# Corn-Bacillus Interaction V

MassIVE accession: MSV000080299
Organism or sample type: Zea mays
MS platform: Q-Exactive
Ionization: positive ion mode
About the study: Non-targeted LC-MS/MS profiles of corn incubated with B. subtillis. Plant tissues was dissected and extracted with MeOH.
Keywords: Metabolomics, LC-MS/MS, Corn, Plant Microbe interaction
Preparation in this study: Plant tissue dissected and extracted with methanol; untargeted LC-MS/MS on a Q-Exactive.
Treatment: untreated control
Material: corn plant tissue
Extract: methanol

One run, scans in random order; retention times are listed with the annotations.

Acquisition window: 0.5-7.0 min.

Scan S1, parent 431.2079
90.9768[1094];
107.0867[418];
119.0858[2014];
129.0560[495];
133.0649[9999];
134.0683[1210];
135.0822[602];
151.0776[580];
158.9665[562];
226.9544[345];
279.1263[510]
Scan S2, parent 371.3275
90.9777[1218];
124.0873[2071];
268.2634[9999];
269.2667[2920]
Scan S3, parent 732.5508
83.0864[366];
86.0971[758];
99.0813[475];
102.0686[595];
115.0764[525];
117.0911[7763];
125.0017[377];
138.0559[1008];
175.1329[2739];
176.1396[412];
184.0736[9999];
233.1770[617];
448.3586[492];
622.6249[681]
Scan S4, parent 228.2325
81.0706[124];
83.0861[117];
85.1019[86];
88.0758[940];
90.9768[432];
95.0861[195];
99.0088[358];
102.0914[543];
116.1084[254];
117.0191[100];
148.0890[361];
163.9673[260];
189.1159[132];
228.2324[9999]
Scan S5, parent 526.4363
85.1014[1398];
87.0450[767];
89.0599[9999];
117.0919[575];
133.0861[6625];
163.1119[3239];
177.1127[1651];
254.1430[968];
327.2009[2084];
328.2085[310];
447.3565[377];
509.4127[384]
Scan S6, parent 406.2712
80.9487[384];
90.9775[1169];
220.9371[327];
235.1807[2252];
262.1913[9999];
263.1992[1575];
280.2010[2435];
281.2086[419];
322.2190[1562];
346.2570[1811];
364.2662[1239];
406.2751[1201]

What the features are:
S1 (431.2079): Composition C24H31O7+; not identified further. This ion alone may not settle the call. Estimated probability 0.91. Elutes at 4.8 min.
Peak assignments: 119.0858 = C9H11+ | 133.0649 = C9H9O+
S2 (371.3275): Composition C21H43N2O3+; not identified further. Elutes at 4.8 min.
Peak assignments: 268.2634 = C17H34NO+
S3 (732.5508): Fragments are those of a phosphatidylcholine. Mass fits PC 32:1, C40H78NO8P, as [M+H]+. Sum composition; the individual chains are not resolved. Elutes at 4.9 min.
Peak assignments: 86.0971 = C5H12N+ | 99.0813 = C6H11O+ | 115.0764 = C6H11O2+ | 117.0911 = C6H13O2+ | 138.0559 = C7H8NO2+ | 175.1329 = C9H19O3+ | 184.0736 = C5H15NO4P+
S4 (228.2325): Likely formula C14H29NO ([M+H]+, ion C14H30NO+). Likely class: Fatty Acyls. Estimated probability 0.96. Elutes at 5.4 min.
Structure candidates for C14H29NO [M+H]+, most likely first: Tetradecanamide, CCCCCCCCCCCCCC(N)=O, p=0.27 | NN-Dimethyllauramide, CCCCCCCCCCCC(=O)N(C)C, p=0.08 | none of these, p=0.65
Peak assignments: 81.0706 = C6H9+ | 83.0861 = C6H11+ | 85.1019 = C6H13+ | 88.0758 = C4H10NO+ | 95.0861 = C7H11+ | 102.0914 = C5H12NO+ | 228.2324 = C14H30NO+ precursor
S5 (526.4363): Likely formula C27H56O8 ([M+NH4]+, ion C27H60NO8+). Likely class: Organooxygen compounds. Estimated probability 0.94. Elutes at 5.6 min.
Structure candidates for C27H56O8 [M+NH4]+, most likely first: CCCCCCCCCCCCCOCCOCCOCCOCCOCCOCCOCCO, p=0.19 | CCCCCCCCCCCC(C)OCCOCCOCCOCCOCCOCCOCCO (in silico), p=0.10 | none of these, p=0.71
Peak assignments: 85.1014 = C6H13+ | 87.0450 = C4H7O2+ | 117.0919 = C6H13O2+ | 163.1119 = C11H15O+ | 327.2009 = C14H31O8+
S6 (406.2712): Composition C22H36N3O4+; not identified further. Elutes at 4.9 min.
Peak assignments: 235.1807 = C14H23N2O+ | 262.1913 = C15H24N3O+ | 280.2010 = C15H26N3O2+ | 406.2751 = C22H36N3O4+ precursor
